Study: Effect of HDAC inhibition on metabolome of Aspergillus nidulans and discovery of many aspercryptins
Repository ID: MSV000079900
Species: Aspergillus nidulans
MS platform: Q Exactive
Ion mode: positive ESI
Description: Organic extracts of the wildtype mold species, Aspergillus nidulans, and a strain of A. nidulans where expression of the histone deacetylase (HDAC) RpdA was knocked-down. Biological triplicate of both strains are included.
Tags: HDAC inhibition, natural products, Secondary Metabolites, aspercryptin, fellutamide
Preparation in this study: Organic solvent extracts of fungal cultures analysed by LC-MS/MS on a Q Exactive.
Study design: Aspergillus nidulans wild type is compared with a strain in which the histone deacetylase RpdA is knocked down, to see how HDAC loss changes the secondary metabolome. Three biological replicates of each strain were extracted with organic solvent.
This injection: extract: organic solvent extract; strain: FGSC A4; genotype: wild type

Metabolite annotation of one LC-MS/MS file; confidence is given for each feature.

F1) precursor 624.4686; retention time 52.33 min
72.082 7
81.071 3
83.086 2
86.097 4
87.045 3
89.060 17 C4H9O2+
95.086 3
97.102 2
99.045 2
109.102 3
123.117 3
133.086 17 C6H13O3+
177.112 4 C8H17O4+
185.129 2
235.242 6 C17H31+
245.226 11 C18H29+
263.237 12 C18H31O+
307.263 31 C20H35O2+
325.274 100 C20H37O3+
326.277 5
327.201 3
351.264 8
369.275 4
464.348 2
482.359 3
Identity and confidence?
Likely formula C32H62O10 ([M+NH4]+, ion C32H66NO10+).

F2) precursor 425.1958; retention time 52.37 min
69.071 18 C5H9+
123.044 9 C7H7O2+
149.023 3
167.034 2
179.034 27 C9H7O4+
191.107 2
203.107 9 C13H15O2+
255.065 8 C15H11O4+
257.081 2
267.065 4 C16H11O4+
283.060 100 C16H11O5+
284.064 5
301.071 39 C16H13O6+
302.074 2
313.071 3
339.123 36 C20H19O5+ (C5H10O lost)
340.126 3
351.123 27 C21H19O5+ (C4H10O lost)
357.133 2
365.138 7 C22H21O5+ (C3H8O lost)
369.133 8 C21H21O6+ (C4H8 lost)
407.185 46 C25H27O5+ (H2O lost)
408.189 5
What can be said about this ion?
The ion is C25H29O6+.

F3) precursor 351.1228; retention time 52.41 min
71.086 2
74.097 2
85.102 2
98.985 2
149.023 4 C8H5O3+
151.097 2
167.034 35 C8H7O4+
187.039 3 C11H7O3+
189.055 6 C11H9O3+
203.107 50 C13H15O2+
205.050 6 C11H9O4+
229.086 2
247.075 3 C17H11O2+
247.096 2
255.065 3 C15H11O4+ (C6H8O lost)
265.086 2
275.070 4 C18H11O3+ (C3H8O2 lost)
278.057 5
279.232 3
280.073 4
281.081 5 C17H13O4+ (C4H6O lost)
283.060 43 C16H11O5+ (C5H8 lost)
284.064 2
293.081 63 C18H13O4+ (C3H6O lost)
294.084 3
295.060 3 C17H11O5+ (C4H8 lost)
305.117 4 C20H17O3+ (CH2O2 lost)
309.076 3 C18H13O5+ (C3H6 lost)
315.101 3 C21H15O3+ (2 H2O lost)
318.088 2
322.083 2
323.091 27 C19H15O5+ (C2H4 lost)
323.127 3
333.112 24 C21H17O4+ (H2O lost)
333.279 3
351.122 100 C21H19O5+ precursor
Best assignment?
The ion is C21H19O5+.

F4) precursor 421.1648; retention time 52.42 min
69.071 3
71.086 3
98.985 8
149.023 3
175.075 5 C11H11O2+
179.034 2
202.099 2
205.050 2
219.065 8 C12H11O4+
253.216 2
279.065 16 C17H11O4+
293.080 3
295.060 5 C17H11O5+
307.096 3
316.109 2
317.117 3
319.096 5 C20H15O4+
333.112 10 C21H17O4+ (C4H8O2 lost)
334.120 100 C21H18O4+•
335.091 9 C20H15O5+ (C5H10O lost)
335.122 5
337.107 3
345.112 43 C22H17O4+ (C3H8O2 lost)
346.115 2
353.102 5 C20H17O6+ (C5H8 lost)
361.107 19 C22H17O5+ (C3H8O lost)
363.122 25 C22H19O5+ (C3H6O lost)
365.102 3
375.159 22 C24H23O4+ (CH2O2 lost)
385.143 48 C25H21O4+ (2 H2O lost)
388.130 3
389.138 72 C24H21O5+ (CH4O lost)
390.142 3
403.154 56 C25H23O5+ (H2O lost)
404.159 6
421.164 28 C25H25O6+ precursor
What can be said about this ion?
The ion is C25H25O6+.

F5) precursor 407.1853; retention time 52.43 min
69.071 2 C5H9+
203.107 2 C13H15O2+
205.086 1
279.065 1
283.060 1 C16H11O5+
293.081 2 C18H13O4+
321.112 1
335.128 2 C21H19O4+ (C4H8O lost)
339.122 10 C20H19O5+ (C5H8 lost)
340.127 1
351.122 31 C21H19O5+ (C4H8 lost)
352.126 2
365.138 7 C22H21O5+ (C3H6 lost)
389.175 1
407.185 100 C25H27O5+ precursor
What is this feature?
Likely formula C25H26O5 ([M+H]+, ion C25H27O5+).

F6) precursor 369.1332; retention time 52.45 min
135.044 7 C8H7O2+
163.075 6 C10H11O2+
167.034 4 C8H7O4+
177.055 4
179.034 12 C9H7O4+
191.107 21 C12H15O2+
203.107 8 C13H15O2+
217.086 13 C13H13O3+
235.096 34 C13H15O4+
247.096 2
283.060 14 C16H11O5+ (C5H10O lost)
295.060 2
301.071 2
312.095 3
313.071 3
323.127 4 C20H19O4+ (CH2O2 lost)
325.143 5 C20H21O4+ (CO2 lost)
333.112 4
351.122 100 C21H19O5+ (H2O lost)
352.126 6
369.133 27 C21H21O6+ precursor
Which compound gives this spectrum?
The ion is C21H21O6+.

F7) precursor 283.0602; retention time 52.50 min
83.086 2
97.102 2
199.075 3
211.075 2
215.070 3
227.070 35 C14H11O3+ (C2O2 lost)
241.050 4 C14H9O4+ (C2H2O lost)
255.065 100 C15H11O4+ (CO lost)
256.068 6
283.060 73 C16H11O5+ precursor
What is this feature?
The ion is C16H11O5+.

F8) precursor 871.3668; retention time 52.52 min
174.029 2
200.008 6
227.068 6 C12H12NaO3+
349.104 5 C19H18NaO5+
360.097 3
361.104 4
377.099 2
378.107 100 C20H19NaO6+•
379.114 35
380.118 2
447.178 48
448.181 4
Best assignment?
The ion is C50H56NaO12+.
Candidates for C25H28O6 [2M+Na]+, with the chance of each: arugosin A (hydroxy-aldehyde form), CC(C)=CCOc1c(C)cc(O)c(C(=O)c2c(O)ccc(CC=C(C)C)c2O)c1C=O (0.18); arugosin A (lactol form), CC(C)=CCOc1c(C)cc(O)c2c1C(O)Oc1ccc(CC=C(C)C)c(O)c1C2=O (0.07); arugosin B, CC(C)=CCOc1c(C)cc(O)c2c1C(O)Oc1c(CC=C(C)C)ccc(O)c1C2=O (0.05); not listed (0.70)

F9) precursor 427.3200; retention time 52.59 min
57.071 11 C4H9+
69.071 83 C5H9+
81.071 17 C6H9+
83.086 38 C6H11+
93.070 7 C7H9+
95.086 11 C7H11+
105.070 8 C8H9+
107.086 11 C8H11+
119.086 9 C9H11+
121.101 8 C9H13+
125.133 27 C9H17+
147.080 15 C10H11O+
149.096 7 C10H13O+
159.117 7 C12H15+
165.091 17 C10H13O2+
175.112 12 C12H15O+
179.034 10
180.037 7
267.174 8 C19H23O+
283.060 20
284.063 42
285.065 9
285.185 25 C19H25O2+
301.071 8
302.074 12
303.195 22 C19H27O3+
339.232 8 C23H31O2+ (C5H12O lost)
340.126 18
352.126 14
363.304 9 C27H39+ (CH2O2 + H2O lost)
381.315 7 C27H41O+ (CH2O2 lost)
391.299 7 C28H39O+ (2 H2O lost)
408.189 27
409.191 9
409.310 38 C28H41O2+ (H2O lost)
427.321 100 C28H43O3+ precursor
What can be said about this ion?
The ion is C28H43O3+.

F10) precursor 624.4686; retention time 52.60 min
72.081 9
81.071 2
83.086 2
86.097 4
87.045 3
89.060 21 C4H9O2+
95.086 4 C7H11+
97.102 3
99.045 4
109.102 4
111.117 2
115.076 3
123.117 3
133.086 19 C6H13O3+
161.092 2
177.112 5 C8H17O4+
185.129 3
221.226 2
235.242 8 C17H31+
245.226 9 C18H29+
263.237 13 C18H31O+
281.248 3
307.263 35 C20H35O2+
308.267 3
325.274 100 C20H37O3+
326.277 7
327.201 2
351.264 10
369.275 6
464.347 3
482.359 3
What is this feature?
Likely formula C32H62O10 ([M+NH4]+, ion C32H66NO10+).

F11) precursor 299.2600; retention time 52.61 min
57.071 22 C4H9+
67.055 17 C5H7+
69.071 58 C5H9+
71.086 30 C5H11+
81.070 57 C6H9+
83.086 89 C6H11+
85.102 16 C6H13+
95.086 66 C7H11+
97.102 100 C7H13+
109.101 59 C8H13+
111.117 64 C8H15+
121.101 19 C9H13+
123.117 45 C9H15+
125.133 21 C9H17+
133.101 26 C10H13+
135.117 23 C10H15+
137.133 24 C10H17+
141.127 35 C9H17O+
147.117 25 C11H15+
149.132 24 C11H17+
151.112 20 C10H15O+
155.143 17 C10H19O+
161.132 28 C12H17+
163.148 23 C12H19+
165.127 24
175.148 25
179.143 23
189.164 20
193.159 19
235.242 24 C17H31+ (CH2O2 + H2O lost)
245.226 83 C18H29+ (3 H2O lost)
253.252 28 C17H33O+ (CH2O2 lost)
263.237 65 C18H31O+ (2 H2O lost)
281.044 20
281.247 26 C18H33O2+ (H2O lost)
299.258 36 C18H35O3+ precursor
Best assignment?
The ion is C18H35O3+.

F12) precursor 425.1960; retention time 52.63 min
69.071 19 C5H9+
89.060 6
123.044 10 C7H7O2+
133.086 4
149.023 3
167.034 2
179.034 28 C9H7O4+
191.107 3
203.107 9 C13H15O2+
205.086 3
255.065 7 C15H11O4+
257.081 2
267.065 4
283.060 100 C16H11O5+
284.063 5
301.071 43 C16H13O6+
302.074 3
313.071 3
323.128 4 C20H19O4+
335.127 2
339.123 31 C20H19O5+ (C5H10O lost)
340.126 2
351.123 24 C21H19O5+ (C4H10O lost)
357.133 3
365.138 6 C22H21O5+ (C3H8O lost)
369.133 7 C21H21O6+ (C4H8 lost)
389.175 9 C25H25O4+ (2 H2O lost)
407.185 50 C25H27O5+ (H2O lost)
408.189 4
Best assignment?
The ion is C25H29O6+.

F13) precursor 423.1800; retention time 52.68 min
69.071 4 C5H9+
279.065 2
293.081 2
299.055 16 C16H11O6+
319.097 2
335.127 8 C21H19O4+ (C4H8O2 lost)
336.136 6
337.107 19 C20H17O5+ (C5H10O lost)
344.141 4
345.148 2
347.164 25 C23H23O3+ (C2H4O3 lost)
349.107 7 C21H17O5+ (C4H10O lost)
355.117 12 C20H19O6+ (C5H8 lost)
359.164 11 C24H23O3+ (CH2O2 + H2O lost)
363.124 2
363.159 6 C23H23O4+ (C2H4O2 lost)
367.118 4 C21H19O6+ (C4H8 lost)
377.175 15 C24H25O4+ (CH2O2 lost)
387.159 11 C25H23O4+ (2 H2O lost)
391.154 5 C24H23O5+ (CH4O lost)
405.169 100 C25H25O5+ (H2O lost)
406.173 8
423.180 4 C25H27O6+ precursor
Annotation?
Likely formula C25H26O6 ([M+H]+, ion C25H27O6+).

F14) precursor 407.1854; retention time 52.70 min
69.071 2 C5H9+
89.060 2
133.086 1
149.023 1
167.034 1
203.070 1
203.107 3 C13H15O2+
205.086 1
229.086 1
267.065 1
283.060 3 C16H11O5+
293.081 2 C18H13O4+
321.112 1 C20H17O4+ (C5H10O lost)
323.128 7 C20H19O4+ (C5H8O lost)
333.112 1
335.127 2 C21H19O4+ (C4H8O lost)
337.144 1
339.123 9 C20H19O5+ (C5H8 lost)
340.126 1
348.168 1
349.180 1
350.111 1
351.123 29 C21H19O5+ (C4H8 lost)
352.126 2
363.159 2 C23H23O4+ (C2H4O lost)
365.138 6 C22H21O5+ (C3H6 lost)
365.173 1
371.164 2 C25H23O3+ (2 H2O lost)
377.175 1
378.177 1
388.162 1
389.175 16 C25H25O4+ (H2O lost)
390.178 1
407.185 100 C25H27O5+ precursor
What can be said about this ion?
Likely formula C25H26O5 ([M+H]+, ion C25H27O5+).

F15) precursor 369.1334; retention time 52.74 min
123.044 2
135.044 8 C8H7O2+
163.075 7 C10H11O2+
167.034 5 C8H7O4+
177.055 4 C10H9O3+
179.034 13 C9H7O4+
191.107 22 C12H15O2+
203.107 10 C13H15O2+
217.086 13 C13H13O3+
235.096 35 C13H15O4+
247.097 2
255.065 2
283.060 15 C16H11O5+ (C5H10O lost)
295.060 2
301.071 3
312.096 3
313.071 4 C17H13O6+ (C4H8 lost)
323.128 4 C20H19O4+ (CH2O2 lost)
325.143 6 C20H21O4+ (CO2 lost)
333.112 5 C21H17O4+ (2 H2O lost)
351.123 100 C21H19O5+ (H2O lost)
352.126 7
369.133 29 C21H21O6+ precursor
Best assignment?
The ion is C21H21O6+.

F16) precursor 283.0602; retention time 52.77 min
69.071 2
83.086 2
199.076 3
211.075 2
215.070 3
227.070 30 C14H11O3+ (C2O2 lost)
241.050 3
255.065 100 C15H11O4+ (CO lost)
256.069 6
283.060 73 C16H11O5+ precursor
Annotation?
The ion is C16H11O5+.

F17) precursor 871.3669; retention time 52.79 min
89.060 6
133.086 5
200.008 6
227.068 6 C12H12NaO3+
325.274 4
349.105 6 C19H18NaO5+
351.289 3
360.097 3
361.104 4
362.112 3
377.099 3
378.107 77 C20H19NaO6+•
379.115 27
416.155 2
445.162 25 C25H26NaO6+
446.166 27
447.178 100
448.181 11
What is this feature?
The ion is C50H56NaO12+.

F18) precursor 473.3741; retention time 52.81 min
69.070 5 C5H9+
83.085 3
125.132 4
157.101 6 C12H13+
159.117 4
251.180 3
253.195 8 C19H25+
271.206 7 C19H27O+
313.227 2
331.238 2
377.320 100 C28H41+ (CH8N2O3 lost)
378.324 7
395.331 9 C28H43O+ (CH6N2O2 lost)
412.357 2
437.353 10 C29H45N2O+ (2 H2O lost)
455.364 12 C29H47N2O2+ (H2O lost)
What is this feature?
The ion is C29H49N2O3+. Likely class: Steroids and steroid derivatives.
